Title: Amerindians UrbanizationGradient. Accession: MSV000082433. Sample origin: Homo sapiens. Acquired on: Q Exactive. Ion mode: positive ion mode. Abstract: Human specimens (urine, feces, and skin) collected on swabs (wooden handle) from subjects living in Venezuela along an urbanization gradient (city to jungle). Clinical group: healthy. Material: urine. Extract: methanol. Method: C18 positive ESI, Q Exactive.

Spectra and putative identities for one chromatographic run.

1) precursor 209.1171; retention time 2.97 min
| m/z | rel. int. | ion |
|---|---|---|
| 209.1168 | 66 | precursor |
| 191.1068 | 100 | C12H15O2+ (loss of H2O) |
| 173.0963 | 61 | C12H13O+ (loss of 2 H2O) |
| 163.1120 | 73 | C11H15O+ (loss of CH2O2) |
| 149.0963 | 61 | C10H13O+ (loss of C2H4O2) |
| 149.0599 | 21 | C9H9O2+ (loss of C3H8O) |
| 145.1013 | 81 | C11H13+ (loss of CH2O2 + H2O) |
| 135.1169 | 30 | C10H15+ (loss of C2H2O3) |
| 135.0441 | 42 | C8H7O2+ (loss of C4H10O) |
| 133.0649 | 53 | C9H9O+ (loss of C3H8O2) |
| 131.0857 | 42 | C10H11+ (loss of C2H6O3) |
| 121.1013 | 58 | C9H13+ (loss of C3H4O3) |
| 119.0857 | 22 | C9H11+ (loss of C3H6O3) |
| 109.0649 | 45 | C7H9O+ |
| 107.0856 | 25 | C8H11+ |
| 107.0493 | 43 | C7H7O+ |
| 95.0492 | 53 | C6H7O+ |
| 93.0700 | 33 | C7H9+ |
| 91.0543 | 25 | C7H7+ |
| 81.0701 | 37 | C6H9+ |
| 79.0545 | 31 | C6H7+ |
| 67.0547 | 35 | C5H7+ |
-> Level 3: related to the [M+H]+ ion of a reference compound, CCC=Cc1oc(O)c2c1CCC=C2, with +H2O (+18.0106 Da). Ion formula C12H17O3+. Treat the relationship as a lead only.

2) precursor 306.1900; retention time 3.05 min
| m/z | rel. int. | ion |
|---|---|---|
| 271.1537 | 19 | C14H23O5+ (loss of H2O + NH3) |
| 253.1434 | 30 | C14H21O4+ (loss of 2 H2O + NH3) |
| 243.1592 | 55 | C13H23O4+ (loss of CH5NO2) |
| 229.1437 | 35 | C12H21O4+ (loss of C2H7NO2) |
| 225.1488 | 74 | C13H21O3+ (loss of CH7NO3) |
| 211.1330 | 25 | C12H19O3+ (loss of C2H9NO3) |
| 207.1382 | 25 | C13H19O2+ (loss of CH9NO4) |
| 189.1276 | 15 | C13H17O+ |
| 183.1382 | 100 | C11H19O2+ |
| 180.1021 | 58 |  |
| 171.1169 | 12 | C13H15+ |
| 165.1276 | 41 | C11H17O+ |
| 161.1327 | 14 | C12H17+ |
| 147.1170 | 43 | C11H15+ |
| 129.0547 | 15 | C6H9O3+ |
| 115.0391 | 14 | C5H7O3+ |
| 101.0599 | 21 | C5H9O2+ |
| 95.0856 | 12 | C7H11+ |
| 87.0442 | 16 | C4H7O2+ |
| 85.0286 | 16 | C4H5O2+ |
| 81.0701 | 21 | C6H9+ |
| 67.0546 | 22 | C5H7+ |
-> Likely formula C14H24O6 ([M+NH4]+, ion C14H28NO6+).

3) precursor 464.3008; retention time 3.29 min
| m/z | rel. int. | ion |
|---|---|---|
| 464.3017 | 44 | precursor |
| 447.2389 | 33 |  |
| 446.2906 | 67 | C26H40NO5+ (loss of H2O) |
| 371.2587 | 43 | C24H35O3+ (loss of C2H7NO3) |
| 353.2480 | 100 | C24H33O2+ |
| 335.2369 | 48 | C24H31O+ |
| 325.2527 | 76 | C23H33O+ |
| 307.2416 | 86 | C23H31+ |
| 288.1594 | 65 |  |
| 271.2060 | 32 |  |
| 253.1958 | 70 |  |
| 245.1538 | 51 | C16H21O2+ |
| 243.1382 | 54 | C16H19O2+ |
| 213.1640 | 22 | C16H21+ |
| 203.0704 | 34 |  |
| 199.1483 | 65 | C15H19+ |
| 197.1327 | 45 | C15H17+ |
| 161.1327 | 22 | C12H17+ |
| 159.1171 | 28 | C12H15+ |
| 147.1170 | 38 | C11H15+ |
| 145.1014 | 62 |  |
| 95.0857 | 22 | C7H11+ |
-> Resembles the [M+H]+ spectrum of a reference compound (CC(CCC(=O)OCCN)C1CCC2C3C(O)CC4CC(O)CCC4(C)C3CC(=O)C12C, m/z 450.3214); the precursor differs by +O -H2. Ion C26H42NO6+, neutral C26H41NO6. The scaffold is a hypothesis.

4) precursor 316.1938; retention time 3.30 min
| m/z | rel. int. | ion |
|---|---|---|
| 316.1934 | 27 | precursor |
| 299.1671 | 52 | C16H27O3S+ (loss of NH3) |
| 271.1362 | 23 | C14H23O3S+ (loss of C2H7N) |
| 253.1256 | 26 | C14H21O2S+ (loss of C2H9NO) |
| 239.1643 | 35 | C14H23O3+ (loss of C2H7NS) |
| 221.1539 | 100 | C14H21O2+ (loss of C2H9NOS) |
| 211.1153 | 32 | C12H19OS+ |
| 203.1432 | 70 | C14H19O+ |
| 185.1326 | 81 | C14H17+ |
| 175.1483 | 73 | C13H19+ |
| 161.1327 | 57 | C12H17+ |
| 145.1013 | 70 | C11H13+ |
| 143.0856 | 22 | C11H11+ |
| 139.0755 | 24 | C8H11O2+ |
| 135.1169 | 26 | C10H15+ |
| 133.1012 | 24 | C10H13+ |
| 119.0857 | 26 | C9H11+ |
| 107.0856 | 25 | C8H11+ |
| 107.0492 | 24 | C7H7O+ |
| 95.0856 | 31 | C7H11+ |
| 93.0700 | 26 | C7H9+ |
| 81.0701 | 38 | C6H9+ |
-> Ion formula probably C16H30NO3S+.

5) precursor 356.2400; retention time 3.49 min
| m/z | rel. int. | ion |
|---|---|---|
| 356.2435 | 100 | precursor |
| 297.1693 | 4 |  |
| 213.0758 | 6 |  |
| 153.1275 | 21 | C10H17O+ |
| 149.1326 | 3 |  |
| 145.0497 | 4 | C6H9O4+ |
| 144.1020 | 7 | C7H14NO2+ |
| 136.1202 | 4 |  |
| 135.1169 | 68 | C10H15+ |
| 109.1013 | 20 | C8H13+ |
| 107.0856 | 21 | C8H11+ |
| 97.0649 | 6 | C6H9O+ |
| 95.0856 | 6 | C7H11+ |
| 93.0700 | 22 | C7H9+ |
| 85.0286 | 37 | C4H5O2+ |
| 81.0701 | 11 | C6H9+ |
| 79.0545 | 12 | C6H7+ |
| 71.0495 | 25 | C4H7O+ |
| 69.0702 | 7 | C5H9+ |
| 67.0546 | 9 | C5H7+ |
| 60.0813 | 22 | C3H10N+ |
| 57.0340 | 3 | C3H5O+ |
-> The ion is C17H35NNaO5+. Another ion of the same compound would help confirm this.

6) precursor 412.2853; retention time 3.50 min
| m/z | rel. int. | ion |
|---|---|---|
| 412.2851 | 83 | precursor |
| 337.2524 | 100 | C24H33O+ (loss of C2H5NO2) |
| 319.2419 | 85 | C24H31+ (loss of C2H7NO3) |
| 237.1846 | 36 |  |
| 237.1467 | 38 |  |
| 227.1435 | 55 | C16H19O+ |
| 213.1637 | 28 | C16H21+ |
| 211.1486 | 29 | C16H19+ |
| 209.1327 | 92 | C16H17+ |
| 199.1482 | 37 | C15H19+ |
| 177.1275 | 96 | C12H17O+ |
| 159.1170 | 46 | C12H15+ |
| 158.0814 | 33 | C7H12NO3+ |
| 145.1013 | 35 | C11H13+ |
| 135.0804 | 34 |  |
| 133.1012 | 27 | C10H13+ |
| 121.1013 | 32 | C9H13+ |
| 109.1013 | 28 | C8H13+ |
| 107.0856 | 29 | C8H11+ |
| 95.0856 | 40 | C7H11+ |
| 81.0701 | 28 | C6H9+ |
| 76.0396 | 87 | C2H6NO2+ |
-> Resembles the [M+H-2H2O]+ spectrum of glycodeoxycholic acid (CC(CCC(=O)NCC(=O)O)C1CCC2C3CCC4CC(O)CCC4(C)C3CC(O)C12C, m/z 414.3003); the precursor differs by -H2. That gives C26H38NO3+. The formula is firmer than the structure.

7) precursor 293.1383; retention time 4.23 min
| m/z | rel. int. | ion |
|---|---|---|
| 293.1379 | 13 | precursor |
| 275.2000 | 12 |  |
| 275.1277 | 26 | C16H19O4+ (loss of H2O) |
| 257.1177 | 20 | C16H17O3+ (loss of 2 H2O) |
| 247.1329 | 25 | C15H19O3+ (loss of CH2O2) |
| 229.1225 | 53 | C15H17O2+ (loss of CH2O2 + H2O) |
| 201.1274 | 12 | C14H17O+ (loss of C2H4O4) |
| 197.0814 | 16 | C10H13O4+ (loss of C6H8O) |
| 187.1123 | 13 | C13H15O+ |
| 168.1025 | 24 |  |
| 167.0705 | 13 | C9H11O3+ |
| 165.0550 | 30 | C9H9O3+ |
| 145.1015 | 11 | C11H13+ |
| 139.0754 | 57 | C8H11O2+ |
| 137.0598 | 100 | C8H9O2+ |
| 127.0755 | 92 | C7H11O2+ |
| 109.0648 | 64 | C7H9O+ |
| 95.0855 | 12 | C7H11+ |
| 93.0700 | 13 | C7H9+ |
| 85.0649 | 20 | C5H9O+ |
| 81.0701 | 63 | C6H9+ |
| 67.0546 | 11 | C5H7+ |
-> The ion is C16H21O5+.

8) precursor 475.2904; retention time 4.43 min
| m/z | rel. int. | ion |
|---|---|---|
| 299.2581 | 73 | C18H35O3+ |
| 281.2478 | 51 | C18H33O2+ |
| 263.2371 | 87 | C18H31O+ |
| 245.2266 | 100 | C18H29+ |
| 161.1328 | 42 | C12H17+ |
| 147.1168 | 40 | C11H15+ |
| 141.0184 | 53 | C6H5O4+ |
| 135.1165 | 40 | C10H15+ |
| 123.1167 | 53 | C9H15+ |
| 121.1011 | 31 | C9H13+ |
| 111.1168 | 40 | C8H15+ |
| 109.1013 | 67 | C8H13+ |
| 107.0858 | 42 | C8H11+ |
| 97.1013 | 77 | C7H13+ |
| 95.0857 | 94 | C7H11+ |
| 83.0858 | 87 | C6H11+ |
| 81.0701 | 99 | C6H9+ |
| 71.0859 | 45 | C5H11+ |
| 69.0703 | 71 | C5H9+ |
| 67.0546 | 41 | C5H7+ |
| 57.0704 | 51 | C4H9+ |
| 55.0549 | 33 | C4H7+ |
-> The ion is C24H43O9+.

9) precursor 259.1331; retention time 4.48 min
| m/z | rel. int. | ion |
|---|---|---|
| 259.1333 | 100 | precursor |
| 254.0340 | 17 |  |
| 241.1226 | 39 | C16H17O2+ (loss of H2O) |
| 240.2686 | 27 |  |
| 236.0238 | 12 |  |
| 231.1381 | 48 | C15H19O2+ (loss of CO) |
| 226.0996 | 16 | C15H14O2+• |
| 217.1224 | 30 | C14H17O2+ (loss of C2H2O) |
| 215.1072 | 44 | C14H15O2+ (loss of C2H4O) |
| 213.1277 | 16 | C15H17O+ (loss of CH2O2) |
| 210.0442 | 27 |  |
| 189.0910 | 30 | C12H13O2+ (loss of C4H6O) |
| 172.9525 | 15 |  |
| 171.1174 | 13 | C13H15+ (loss of C3H4O3) |
| 165.0913 | 37 | C10H13O2+ (loss of C6H6O) |
| 151.0756 | 14 | C9H11O2+ |
| 133.1013 | 13 | C10H13+ |
| 107.0858 | 12 | C8H11+ |
| 95.0857 | 17 | C7H11+ |
| 93.0699 | 14 | C7H9+ |
| 81.0701 | 16 | C6H9+ |
| 69.0703 | 15 | C5H9+ |
-> The ion is C16H19O3+.

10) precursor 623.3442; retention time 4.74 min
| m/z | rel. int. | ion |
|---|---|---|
| 449.2521 | 13 | C25H37O7+ |
| 429.3008 | 5 | C27H41O4+ |
| 411.2918 | 5 | C27H39O3+ |
| 273.2208 | 28 | C19H29O+ |
| 256.2144 | 9 |  |
| 255.2108 | 100 | C19H27+ |
| 173.1324 | 6 | C13H17+ |
| 161.1328 | 6 | C12H17+ |
| 159.1167 | 7 | C12H15+ |
| 147.1172 | 13 | C11H15+ |
| 145.1013 | 7 | C11H13+ |
-> Likely formula C33H50O11 ([M+H]+, ion C33H51O11+). Likely class: Steroids and steroid derivatives.
Candidates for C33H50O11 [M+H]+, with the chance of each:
  CC1C2C(CC3C4CCC5CC(OC6OC(C(=O)O)C(O)C(O)C6O)CCC5(C)C4CCC32C)OC12CCC(C(=O)O)CO2 (in silico) (14%)
  none of these (86%)

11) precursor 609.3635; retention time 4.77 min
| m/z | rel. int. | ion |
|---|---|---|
| 449.2538 | 15 | C25H37O7+ |
| 415.3224 | 3 |  |
| 397.3102 | 7 | C27H41O2+ |
| 273.2213 | 22 | C19H29O+ |
| 256.2140 | 8 |  |
| 255.2108 | 100 | C19H27+ |
| 173.1327 | 8 | C13H17+ |
| 161.1326 | 6 | C12H17+ |
| 159.1170 | 9 | C12H15+ |
| 147.1169 | 11 | C11H15+ |
| 145.1014 | 7 | C11H13+ |
| 141.0182 | 3 |  |
| 121.1014 | 3 |  |
| 113.0597 | 4 | C6H9O2+ |
| 95.0856 | 4 |  |
| 85.0650 | 6 | C5H9O+ |
-> Likely formula C33H52O10 ([M+H]+, ion C33H53O10+). Likely class: Steroids and steroid derivatives.

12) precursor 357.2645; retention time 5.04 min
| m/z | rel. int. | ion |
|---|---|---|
| 321.2425 | 68 | C20H33O3+ (loss of 2 H2O) |
| 303.2313 | 100 | C20H31O2+ (loss of 3 H2O) |
| 285.2218 | 21 | C20H29O+ (loss of H8O4) |
| 275.2360 | 30 | C19H31O+ (loss of CH6O4) |
| 221.1542 | 25 |  |
| 193.1587 | 20 | C13H21O+ |
| 159.1172 | 21 | C12H15+ |
| 151.1119 | 39 | C10H15O+ |
| 135.1171 | 26 | C10H15+ |
| 133.1014 | 44 | C10H13+ |
| 131.0854 | 21 | C10H11+ |
| 121.1012 | 19 | C9H13+ |
| 109.1016 | 35 | C8H13+ |
| 107.0854 | 31 | C8H11+ |
| 105.0700 | 18 | C8H9+ |
| 99.0441 | 36 | C5H7O2+ |
| 95.0856 | 32 | C7H11+ |
| 93.0698 | 20 | C7H9+ |
| 91.0542 | 26 | C7H7+ |
| 85.0283 | 35 | C4H5O2+ |
| 81.0702 | 43 | C6H9+ |
| 69.0703 | 22 | C5H9+ |
-> Likely formula C20H36O5 ([M+H]+, ion C20H37O5+).

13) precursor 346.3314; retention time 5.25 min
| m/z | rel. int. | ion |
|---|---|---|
| 346.3319 | 100 | precursor |
| 328.3200 | 5 | C20H42NO2+ (loss of H2O) |
| 305.1949 | 2 |  |
| 299.3131 | 2 |  |
| 298.3101 | 28 | C19H40NO+ (loss of CH4O2) |
| 259.1118 | 1 |  |
| 122.0811 | 10 | C4H12NO3+ |
| 118.0861 | 5 | C5H12NO2+ |
| 116.0163 | 3 |  |
| 107.0861 | 1 | C8H11+ |
| 97.0648 | 1 | C6H9O+ |
| 95.0856 | 2 | C7H11+ |
| 93.0700 | 1 | C7H9+ |
| 90.9764 | 2 |  |
| 88.0758 | 9 | C4H10NO+ |
| 81.0700 | 2 | C6H9+ |
| 74.0603 | 5 | C3H8NO+ |
| 71.0859 | 2 | C5H11+ |
| 69.0088 | 1 |  |
| 58.0656 | 7 | C3H8N+ |
| 57.0704 | 3 | C4H9+ |
| 56.0500 | 3 | C3H6N+ |
-> The ion is C20H44NO3+. Likely class: Organonitrogen compounds.

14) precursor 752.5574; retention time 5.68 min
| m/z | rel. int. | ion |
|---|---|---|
| 392.2930 | 53 |  |
| 361.2742 | 100 | C23H37O3+ |
| 307.2985 | 14 | C21H39O+ |
| 294.3150 | 31 | C20H40N+ |
| 203.1798 | 19 | C15H23+ |
| 133.1014 | 17 | C10H13+ |
| 129.0551 | 14 | C6H9O3+ |
| 121.1012 | 20 | C9H13+ |
| 119.0856 | 24 | C9H11+ |
| 117.0701 | 14 | C9H9+ |
| 107.0855 | 20 | C8H11+ |
| 105.0701 | 24 | C8H9+ |
| 97.0649 | 15 | C6H9O+ |
| 95.0857 | 35 | C7H11+ |
| 93.0701 | 29 | C7H9+ |
| 91.0543 | 34 | C7H7+ |
| 87.0442 | 62 |  |
| 81.0701 | 42 |  |
| 79.0545 | 25 |  |
| 69.0702 | 19 |  |
| 67.0547 | 35 |  |
| 59.0497 | 47 |  |
-> [M+H]+ of C43H78NO7P. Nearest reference: PE O-38:5; the fit is partial. Compound class: ether phosphatidylethanolamine.
